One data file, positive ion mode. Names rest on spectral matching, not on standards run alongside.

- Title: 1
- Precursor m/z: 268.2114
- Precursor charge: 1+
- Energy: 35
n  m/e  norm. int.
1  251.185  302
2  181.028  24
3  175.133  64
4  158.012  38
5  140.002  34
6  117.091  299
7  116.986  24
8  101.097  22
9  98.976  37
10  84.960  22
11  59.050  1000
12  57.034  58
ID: C12H30NO5+; most likely C12H26O5 as [M+NH4]+. No structure assigned. Class: Organooxygen compounds. Estimated probability 0.98. It comes off at 6.1 min.
Possible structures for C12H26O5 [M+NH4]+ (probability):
  0.48 3-[3-[3-(3-hydroxypropoxy)propoxy]propoxy]propan-1-ol, OCCCOCCCOCCCOCCCO
  0.23 Tetrapropylene glycol, CC(O)COC(C)COC(C)COC(C)CO
  0.29 something else
Assigned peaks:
  m/z 57.034 C3H5O+
  m/z 59.050 C3H7O+
  m/z 117.091 C6H13O2+
  m/z 175.133 C9H19O3+ (loss of C3H11NO2)
  m/z 251.185 C12H27O5+ (loss of NH3)

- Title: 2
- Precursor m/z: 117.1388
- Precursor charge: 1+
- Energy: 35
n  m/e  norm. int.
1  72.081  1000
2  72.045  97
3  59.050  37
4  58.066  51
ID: C6H17N2+; most likely C6H16N2 as [M+H]+. No structure assigned. Class: Organonitrogen compounds. Estimated probability 0.95. It comes off at 6.2 min.
Assigned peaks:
  m/z 58.066 C3H8N+ (loss of C3H9N)
  m/z 72.081 C4H10N+ (loss of C2H7N)

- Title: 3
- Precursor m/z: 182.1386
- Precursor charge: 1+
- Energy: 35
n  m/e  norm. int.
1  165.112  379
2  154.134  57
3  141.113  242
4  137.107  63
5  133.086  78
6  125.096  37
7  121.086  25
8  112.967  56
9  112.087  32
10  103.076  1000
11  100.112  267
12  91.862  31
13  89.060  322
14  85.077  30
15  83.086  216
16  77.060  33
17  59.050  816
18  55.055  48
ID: Ion formula C7H20NO4+; adduct and structure open. Class: Organooxygen compounds. Estimated probability 1.00. It comes off at 6.2 min.
Assigned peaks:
  m/z 55.055 C4H7+
  m/z 59.050 C3H7O+
  m/z 83.086 C6H11+ (loss of CH9NO4)
  m/z 89.060 C4H9O2+ (loss of C3H11NO2)
  m/z 103.076 C5H11O2+ (loss of C2H9NO2)
  m/z 133.086 C6H13O3+ (loss of CH7NO)
  m/z 165.112 C7H17O4+ (loss of NH3)

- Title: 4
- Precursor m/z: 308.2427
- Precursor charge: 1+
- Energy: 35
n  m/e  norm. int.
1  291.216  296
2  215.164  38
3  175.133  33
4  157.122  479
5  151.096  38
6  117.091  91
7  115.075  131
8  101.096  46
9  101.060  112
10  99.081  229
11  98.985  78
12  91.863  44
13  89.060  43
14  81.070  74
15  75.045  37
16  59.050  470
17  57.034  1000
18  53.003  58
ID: C15H34NO5+; most likely C15H30O5 as [M+NH4]+. No structure assigned. Estimated probability 0.96. It comes off at 6.2 min.
Possible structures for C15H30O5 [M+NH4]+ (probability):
  0.44 C=CCOCC(C)OCC(C)OCC(C)OCC(C)O
  0.09 2-[2-[2-(2-prop-2-enoxypropoxy)propoxy]propoxy]propan-1-ol, C=CCOC(C)COC(C)COC(C)COC(C)CO
  0.03 CC1COC(C)COC(C)COC(C)COC(C)CO1 (in silico)
  0.44 something else
Assigned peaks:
  m/z 53.003 C3HO+
  m/z 57.034 C3H5O+
  m/z 59.050 C3H7O+
  m/z 81.070 C6H9+
  m/z 89.060 C4H9O2+
  m/z 99.081 C6H11O+
  m/z 101.060 C5H9O2+
  m/z 101.096 C6H13O+
  m/z 115.075 C6H11O2+
  m/z 117.091 C6H13O2+
  m/z 157.122 C9H17O2+

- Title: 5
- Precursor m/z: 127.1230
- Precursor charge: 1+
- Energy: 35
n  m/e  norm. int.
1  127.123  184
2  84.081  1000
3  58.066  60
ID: Ion formula C7H15N2+; adduct and structure open. Estimated probability 0.99. It comes off at 6.3 min.
Assigned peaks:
  m/z 58.066 C3H8N+ (loss of C4H7N)
  m/z 84.081 C5H10N+ (loss of C2H5N)
  m/z 127.123 precursor

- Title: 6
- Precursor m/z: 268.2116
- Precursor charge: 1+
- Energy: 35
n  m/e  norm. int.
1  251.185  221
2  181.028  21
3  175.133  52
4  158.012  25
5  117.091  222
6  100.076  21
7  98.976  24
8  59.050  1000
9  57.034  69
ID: C12H30NO5+; most likely C12H26O5 as [M+NH4]+. No structure assigned. Class: Organooxygen compounds. Estimated probability 0.98. It comes off at 6.3 min.
Possible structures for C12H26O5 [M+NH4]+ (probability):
  0.48 3-[3-[3-(3-hydroxypropoxy)propoxy]propoxy]propan-1-ol, OCCCOCCCOCCCOCCCO
  0.23 Tetrapropylene glycol, CC(O)COC(C)COC(C)COC(C)CO
  0.29 something else
Assigned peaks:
  m/z 57.034 C3H5O+
  m/z 59.050 C3H7O+
  m/z 117.091 C6H13O2+
  m/z 175.133 C9H19O3+ (loss of C3H11NO2)
  m/z 251.185 C12H27O5+ (loss of NH3)

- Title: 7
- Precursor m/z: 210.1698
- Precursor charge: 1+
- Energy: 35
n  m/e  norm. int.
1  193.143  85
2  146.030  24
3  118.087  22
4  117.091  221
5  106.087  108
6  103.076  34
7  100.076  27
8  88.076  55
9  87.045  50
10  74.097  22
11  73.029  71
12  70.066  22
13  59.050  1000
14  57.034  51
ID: C9H24NO4+; most likely C9H20O4 as [M+NH4]+. No structure assigned. Class: Organooxygen compounds. Estimated probability 0.99. It comes off at 6.3 min.
Assigned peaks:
  m/z 57.034 C3H5O+
  m/z 59.050 C3H7O+
  m/z 73.029 C3H5O2+
  m/z 87.045 C4H7O2+
  m/z 117.091 C6H13O2+ (loss of C3H11NO2)
  m/z 193.143 C9H21O4+ (loss of NH3)

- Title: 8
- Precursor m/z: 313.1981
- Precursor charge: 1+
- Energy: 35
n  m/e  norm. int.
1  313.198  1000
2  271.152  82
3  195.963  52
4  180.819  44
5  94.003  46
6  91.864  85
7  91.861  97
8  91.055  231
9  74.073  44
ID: C15H30NaO5+; most likely C15H30O5 as [M+Na]+. No structure assigned. This ion alone may not settle the call. Estimated probability 0.91. It comes off at 6.3 min.
Assigned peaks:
  m/z 91.055 C7H7+
  m/z 271.152 C12H24NaO5+ (loss of C3H6)
  m/z 313.198 precursor

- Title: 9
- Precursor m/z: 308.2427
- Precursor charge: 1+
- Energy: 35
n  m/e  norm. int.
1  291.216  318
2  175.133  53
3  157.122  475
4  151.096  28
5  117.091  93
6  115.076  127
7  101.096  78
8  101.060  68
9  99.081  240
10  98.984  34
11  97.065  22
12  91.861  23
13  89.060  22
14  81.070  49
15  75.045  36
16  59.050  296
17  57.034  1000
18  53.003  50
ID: C15H34NO5+; most likely C15H30O5 as [M+NH4]+. No structure assigned. Estimated probability 0.96. It comes off at 6.4 min.
Possible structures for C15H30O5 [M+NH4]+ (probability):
  0.44 C=CCOCC(C)OCC(C)OCC(C)OCC(C)O
  0.09 2-[2-[2-(2-prop-2-enoxypropoxy)propoxy]propoxy]propan-1-ol, C=CCOC(C)COC(C)COC(C)COC(C)CO
  0.03 CC1COC(C)COC(C)COC(C)COC(C)CO1 (in silico)
  0.44 something else
Assigned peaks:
  m/z 53.003 C3HO+
  m/z 57.034 C3H5O+
  m/z 59.050 C3H7O+
  m/z 81.070 C6H9+
  m/z 99.081 C6H11O+
  m/z 101.060 C5H9O2+
  m/z 101.096 C6H13O+
  m/z 115.076 C6H11O2+
  m/z 117.091 C6H13O2+
  m/z 157.122 C9H17O2+
  m/z 175.133 C9H19O3+

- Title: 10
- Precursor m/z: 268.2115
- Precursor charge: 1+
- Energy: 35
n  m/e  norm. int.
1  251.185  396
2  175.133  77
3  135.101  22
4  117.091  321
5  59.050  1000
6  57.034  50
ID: C12H30NO5+; most likely C12H26O5 as [M+NH4]+. No structure assigned. Class: Organooxygen compounds. Estimated probability 0.99. It comes off at 6.5 min.
Possible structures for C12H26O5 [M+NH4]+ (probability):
  0.48 3-[3-[3-(3-hydroxypropoxy)propoxy]propoxy]propan-1-ol, OCCCOCCCOCCCOCCCO
  0.23 Tetrapropylene glycol, CC(O)COC(C)COC(C)COC(C)CO
  0.29 something else
Assigned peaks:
  m/z 57.034 C3H5O+
  m/z 59.050 C3H7O+
  m/z 117.091 C6H13O2+
  m/z 175.133 C9H19O3+ (loss of C3H11NO2)
  m/z 251.185 C12H27O5+ (loss of NH3)

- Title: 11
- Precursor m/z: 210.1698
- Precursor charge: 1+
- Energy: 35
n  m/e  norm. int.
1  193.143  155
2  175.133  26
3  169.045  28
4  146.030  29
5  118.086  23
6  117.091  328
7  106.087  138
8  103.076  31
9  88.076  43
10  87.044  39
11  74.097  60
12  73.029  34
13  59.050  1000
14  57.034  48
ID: C9H24NO4+; most likely C9H20O4 as [M+NH4]+. No structure assigned. Class: Organooxygen compounds. Estimated probability 0.99. It comes off at 6.5 min.
Assigned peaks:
  m/z 57.034 C3H5O+
  m/z 59.050 C3H7O+
  m/z 117.091 C6H13O2+ (loss of C3H11NO2)
  m/z 193.143 C9H21O4+ (loss of NH3)

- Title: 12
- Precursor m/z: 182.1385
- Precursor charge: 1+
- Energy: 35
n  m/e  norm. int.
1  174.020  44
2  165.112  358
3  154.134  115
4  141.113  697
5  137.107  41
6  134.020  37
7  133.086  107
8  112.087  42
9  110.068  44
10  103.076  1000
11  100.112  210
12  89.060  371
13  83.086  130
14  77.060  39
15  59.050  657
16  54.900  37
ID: Ion formula C7H20NO4+; adduct and structure open. Class: Organooxygen compounds. Estimated probability 1.00. It comes off at 6.6 min.
Assigned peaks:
  m/z 59.050 C3H7O+
  m/z 83.086 C6H11+ (loss of CH9NO4)
  m/z 89.060 C4H9O2+ (loss of C3H11NO2)
  m/z 103.076 C5H11O2+ (loss of C2H9NO2)
  m/z 133.086 C6H13O3+ (loss of CH7NO)
  m/z 165.112 C7H17O4+ (loss of NH3)

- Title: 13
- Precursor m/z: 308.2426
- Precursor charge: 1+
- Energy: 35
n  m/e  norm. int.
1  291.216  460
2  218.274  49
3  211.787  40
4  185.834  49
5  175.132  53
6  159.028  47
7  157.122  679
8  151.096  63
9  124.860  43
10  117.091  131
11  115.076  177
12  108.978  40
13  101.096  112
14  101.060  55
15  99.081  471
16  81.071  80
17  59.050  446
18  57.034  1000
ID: C15H34NO5+; most likely C15H30O5 as [M+NH4]+. No structure assigned. Estimated probability 0.95. It comes off at 6.6 min.
Possible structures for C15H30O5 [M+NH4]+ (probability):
  0.43 C=CCOCC(C)OCC(C)OCC(C)OCC(C)O
  0.09 2-[2-[2-(2-prop-2-enoxypropoxy)propoxy]propoxy]propan-1-ol, C=CCOC(C)COC(C)COC(C)COC(C)CO
  0.03 CC1COC(C)COC(C)COC(C)COC(C)CO1 (in silico)
  0.45 something else
Assigned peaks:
  m/z 57.034 C3H5O+
  m/z 59.050 C3H7O+
  m/z 81.071 C6H9+
  m/z 99.081 C6H11O+
  m/z 101.060 C5H9O2+
  m/z 101.096 C6H13O+
  m/z 115.076 C6H11O2+
  m/z 117.091 C6H13O2+
  m/z 151.096 C6H15O4+
  m/z 157.122 C9H17O2+
  m/z 175.132 C9H19O3+

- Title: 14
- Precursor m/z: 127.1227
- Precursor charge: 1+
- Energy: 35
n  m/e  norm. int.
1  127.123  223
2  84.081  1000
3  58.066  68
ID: Ion formula C7H15N2+; adduct and structure open. Estimated probability 1.00. It comes off at 6.6 min.
Assigned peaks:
  m/z 58.066 C3H8N+ (loss of C4H7N)
  m/z 84.081 C5H10N+ (loss of C2H5N)
  m/z 127.123 precursor

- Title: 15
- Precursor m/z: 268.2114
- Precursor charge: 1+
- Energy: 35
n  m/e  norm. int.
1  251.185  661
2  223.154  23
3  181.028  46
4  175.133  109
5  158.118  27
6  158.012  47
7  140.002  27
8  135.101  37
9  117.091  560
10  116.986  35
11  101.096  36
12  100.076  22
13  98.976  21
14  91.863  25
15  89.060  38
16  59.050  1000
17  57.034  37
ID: C12H30NO5+; most likely C12H26O5 as [M+NH4]+. No structure assigned. Class: Organooxygen compounds. Estimated probability 0.97. It comes off at 6.7 min.
Possible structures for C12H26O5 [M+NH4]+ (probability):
  0.48 3-[3-[3-(3-hydroxypropoxy)propoxy]propoxy]propan-1-ol, OCCCOCCCOCCCOCCCO
  0.23 Tetrapropylene glycol, CC(O)COC(C)COC(C)COC(C)CO
  0.29 something else
Assigned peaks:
  m/z 59.050 C3H7O+
  m/z 117.091 C6H13O2+
  m/z 175.133 C9H19O3+ (loss of C3H11NO2)
  m/z 251.185 C12H27O5+ (loss of NH3)

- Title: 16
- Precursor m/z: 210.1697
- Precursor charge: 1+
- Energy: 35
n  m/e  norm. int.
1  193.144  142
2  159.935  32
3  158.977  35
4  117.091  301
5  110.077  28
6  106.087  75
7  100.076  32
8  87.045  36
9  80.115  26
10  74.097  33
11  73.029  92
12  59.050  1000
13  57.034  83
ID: C9H24NO4+; most likely C9H20O4 as [M+NH4]+. No structure assigned. Class: Organooxygen compounds. Estimated probability 0.98. It comes off at 6.7 min.
Assigned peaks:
  m/z 57.034 C3H5O+
  m/z 59.050 C3H7O+
  m/z 73.029 C3H5O2+
  m/z 117.091 C6H13O2+ (loss of C3H11NO2)
  m/z 193.144 C9H21O4+ (loss of NH3)

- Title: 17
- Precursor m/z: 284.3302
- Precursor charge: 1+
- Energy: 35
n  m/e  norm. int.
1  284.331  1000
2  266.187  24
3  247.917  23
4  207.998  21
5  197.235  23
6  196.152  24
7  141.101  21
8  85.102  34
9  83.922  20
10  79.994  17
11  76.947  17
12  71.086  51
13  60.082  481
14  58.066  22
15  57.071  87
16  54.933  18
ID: C19H42N+; most likely C19H42N as [M]+. No structure assigned. Class: Organonitrogen compounds. Estimated probability 0.98. It comes off at 6.9 min.
Possible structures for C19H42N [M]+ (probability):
  0.14 cetrimonium, CCCCCCCCCCCCCCCC[N+](C)(C)C
  0.86 something else
Assigned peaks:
  m/z 57.071 C4H9+
  m/z 58.066 C3H8N+
  m/z 60.082 C3H10N+
  m/z 71.086 C5H11+
  m/z 85.102 C6H13+
  m/z 284.331 precursor

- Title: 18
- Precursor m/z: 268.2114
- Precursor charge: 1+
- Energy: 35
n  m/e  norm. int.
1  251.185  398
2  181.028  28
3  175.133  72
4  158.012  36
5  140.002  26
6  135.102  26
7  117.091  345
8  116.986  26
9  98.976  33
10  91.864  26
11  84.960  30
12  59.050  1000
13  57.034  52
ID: C12H30NO5+; most likely C12H26O5 as [M+NH4]+. No structure assigned. Class: Organooxygen compounds. Estimated probability 0.99. It comes off at 7.0 min.
Possible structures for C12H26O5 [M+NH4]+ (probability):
  0.30 Tetrapropylene glycol, CC(O)COC(C)COC(C)COC(C)CO
  0.26 3-[3-[3-(3-hydroxypropoxy)propoxy]propoxy]propan-1-ol, OCCCOCCCOCCCOCCCO
  0.04 CC(O)COCC(C)OC(C)COCC(C)O
  0.40 something else
Assigned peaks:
  m/z 57.034 C3H5O+
  m/z 59.050 C3H7O+
  m/z 117.091 C6H13O2+
  m/z 175.133 C9H19O3+ (loss of C3H11NO2)
  m/z 251.185 C12H27O5+ (loss of NH3)

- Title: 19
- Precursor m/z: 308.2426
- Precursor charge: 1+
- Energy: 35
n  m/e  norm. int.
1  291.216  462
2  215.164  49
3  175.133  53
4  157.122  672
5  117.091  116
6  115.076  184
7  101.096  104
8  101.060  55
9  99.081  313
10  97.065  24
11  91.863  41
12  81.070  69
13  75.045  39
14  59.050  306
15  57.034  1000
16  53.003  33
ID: C15H34NO5+; most likely C15H30O5 as [M+NH4]+. No structure assigned. Estimated probability 0.96. It comes off at 7.0 min.
Possible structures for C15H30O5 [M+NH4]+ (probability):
  0.44 C=CCOCC(C)OCC(C)OCC(C)OCC(C)O
  0.09 2-[2-[2-(2-prop-2-enoxypropoxy)propoxy]propoxy]propan-1-ol, C=CCOC(C)COC(C)COC(C)COC(C)CO
  0.03 CC1COC(C)COC(C)COC(C)COC(C)CO1 (in silico)
  0.44 something else
Assigned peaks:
  m/z 57.034 C3H5O+
  m/z 59.050 C3H7O+
  m/z 81.070 C6H9+
  m/z 99.081 C6H11O+
  m/z 101.060 C5H9O2+
  m/z 101.096 C6H13O+
  m/z 115.076 C6H11O2+
  m/z 117.091 C6H13O2+
  m/z 157.122 C9H17O2+
  m/z 175.133 C9H19O3+
  m/z 215.164 C12H23O3+ (loss of C3H11NO2)

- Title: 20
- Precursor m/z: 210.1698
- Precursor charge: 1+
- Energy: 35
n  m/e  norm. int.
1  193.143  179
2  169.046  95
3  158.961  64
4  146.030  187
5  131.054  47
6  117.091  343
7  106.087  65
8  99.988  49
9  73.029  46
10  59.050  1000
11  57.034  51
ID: C9H24NO4+; most likely C9H20O4 as [M+NH4]+. No structure assigned. Class: Organooxygen compounds. Estimated probability 0.93. It comes off at 7.0 min.
Assigned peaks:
  m/z 57.034 C3H5O+
  m/z 59.050 C3H7O+
  m/z 73.029 C3H5O2+
  m/z 117.091 C6H13O2+ (loss of C3H11NO2)
  m/z 193.143 C9H21O4+ (loss of NH3)

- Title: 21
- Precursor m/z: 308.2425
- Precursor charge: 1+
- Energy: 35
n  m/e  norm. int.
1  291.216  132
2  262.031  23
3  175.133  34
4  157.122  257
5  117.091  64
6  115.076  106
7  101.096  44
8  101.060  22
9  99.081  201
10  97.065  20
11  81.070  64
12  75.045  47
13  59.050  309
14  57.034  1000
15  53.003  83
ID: C15H34NO5+; most likely C15H30O5 as [M+NH4]+. No structure assigned. Estimated probability 0.97. It comes off at 7.2 min.
Possible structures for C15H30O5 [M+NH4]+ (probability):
  0.44 C=CCOCC(C)OCC(C)OCC(C)OCC(C)O
  0.09 2-[2-[2-(2-prop-2-enoxypropoxy)propoxy]propoxy]propan-1-ol, C=CCOC(C)COC(C)COC(C)COC(C)CO
  0.03 CC1COC(C)COC(C)COC(C)COC(C)CO1 (in silico)
  0.44 something else
Assigned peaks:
  m/z 53.003 C3HO+
  m/z 57.034 C3H5O+
  m/z 59.050 C3H7O+
  m/z 75.045 C3H7O2+
  m/z 81.070 C6H9+
  m/z 99.081 C6H11O+
  m/z 101.096 C6H13O+
  m/z 115.076 C6H11O2+
  m/z 117.091 C6H13O2+
  m/z 157.122 C9H17O2+
  m/z 291.216 C15H31O5+ (loss of NH3)

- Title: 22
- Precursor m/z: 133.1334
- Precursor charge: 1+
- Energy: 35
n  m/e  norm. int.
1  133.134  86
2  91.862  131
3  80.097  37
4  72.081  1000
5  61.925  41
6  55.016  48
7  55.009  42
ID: Ion formula C6H17N2O+; adduct and structure open. Estimated probability 0.91. It comes off at 7.2 min.
Assigned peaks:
  m/z 72.081 C4H10N+ (loss of C2H7NO)
  m/z 133.134 precursor

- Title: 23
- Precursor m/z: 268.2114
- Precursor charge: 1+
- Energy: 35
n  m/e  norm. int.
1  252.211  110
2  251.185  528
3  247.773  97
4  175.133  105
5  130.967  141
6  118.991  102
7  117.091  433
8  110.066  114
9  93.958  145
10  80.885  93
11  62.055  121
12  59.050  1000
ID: C12H30NO5+; most likely C12H26O5 as [M+NH4]+. No structure assigned. Class: Organooxygen compounds. Estimated probability 0.94. It comes off at 7.2 min.
Possible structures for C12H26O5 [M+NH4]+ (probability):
  0.48 3-[3-[3-(3-hydroxypropoxy)propoxy]propoxy]propan-1-ol, OCCCOCCCOCCCOCCCO
  0.23 Tetrapropylene glycol, CC(O)COC(C)COC(C)COC(C)CO
  0.29 something else
Assigned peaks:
  m/z 59.050 C3H7O+
  m/z 117.091 C6H13O2+
  m/z 175.133 C9H19O3+ (loss of C3H11NO2)
  m/z 251.185 C12H27O5+ (loss of NH3)

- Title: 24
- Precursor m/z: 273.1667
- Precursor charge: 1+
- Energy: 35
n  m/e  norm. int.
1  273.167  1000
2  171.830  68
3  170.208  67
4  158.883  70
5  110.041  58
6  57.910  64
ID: No confident match or formula. It comes off at 8.3 min.

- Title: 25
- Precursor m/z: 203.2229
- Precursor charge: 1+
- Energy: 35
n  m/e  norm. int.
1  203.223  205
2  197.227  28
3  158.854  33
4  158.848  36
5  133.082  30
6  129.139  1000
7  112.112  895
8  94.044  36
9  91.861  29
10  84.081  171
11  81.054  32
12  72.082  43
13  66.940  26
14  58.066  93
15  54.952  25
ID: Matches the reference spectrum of Spermine. Formula C10H26N4, ion [M+H]+, structure N(CCCN)CCCCNCCCN. Compound class: Organic nitrogen compounds / Organonitrogen compounds. It comes off at 10.2 min.
Assigned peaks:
  m/z 58.066 C3H8N+
  m/z 72.082 C4H10N+
  m/z 84.081 C5H10N+
  m/z 129.139 C7H17N2+ (loss of C3H10N2)
  m/z 203.223 precursor

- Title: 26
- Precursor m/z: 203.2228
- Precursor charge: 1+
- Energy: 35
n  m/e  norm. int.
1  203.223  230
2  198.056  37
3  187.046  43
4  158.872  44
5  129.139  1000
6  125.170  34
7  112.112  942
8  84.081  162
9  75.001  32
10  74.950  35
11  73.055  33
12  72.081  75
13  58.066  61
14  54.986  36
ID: Neutral formula C10H26N4 ([M+H]+); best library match Spermine, SMILES NCCCNCCCCNCCCN. Class: Organonitrogen compounds. It comes off at 11.0 min.
Assigned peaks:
  m/z 58.066 C3H8N+
  m/z 72.081 C4H10N+
  m/z 84.081 C5H10N+
  m/z 129.139 C7H17N2+ (loss of C3H10N2)
  m/z 203.223 precursor

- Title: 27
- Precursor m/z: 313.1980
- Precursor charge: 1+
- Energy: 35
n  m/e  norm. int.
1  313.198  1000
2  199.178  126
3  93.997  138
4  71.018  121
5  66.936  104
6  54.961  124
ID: Unknown. It comes off at 11.6 min.

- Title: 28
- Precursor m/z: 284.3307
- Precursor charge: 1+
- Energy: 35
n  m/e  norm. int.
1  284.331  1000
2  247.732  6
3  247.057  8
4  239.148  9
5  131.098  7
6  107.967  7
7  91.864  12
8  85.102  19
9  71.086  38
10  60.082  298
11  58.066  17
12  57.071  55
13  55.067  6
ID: C19H42N+; most likely C19H42N as [M]+. No structure assigned. Class: Organonitrogen compounds. Estimated probability 0.99. It comes off at 12.6 min.
Assigned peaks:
  m/z 57.071 C4H9+
  m/z 58.066 C3H8N+
  m/z 60.082 C3H10N+
  m/z 71.086 C5H11+
  m/z 85.102 C6H13+
  m/z 284.331 precursor

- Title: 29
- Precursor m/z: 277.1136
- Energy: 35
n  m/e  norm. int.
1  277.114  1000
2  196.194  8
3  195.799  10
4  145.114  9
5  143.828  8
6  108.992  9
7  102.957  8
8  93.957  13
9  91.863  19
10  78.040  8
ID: No confident match or formula. It comes off at 13.0 min.

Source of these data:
Instrument: Thermo Q Exactive Orbitrap
Run type: blank
Study: Metabolomic analysis of Axon Regeneration in Xenopus laevis Retina
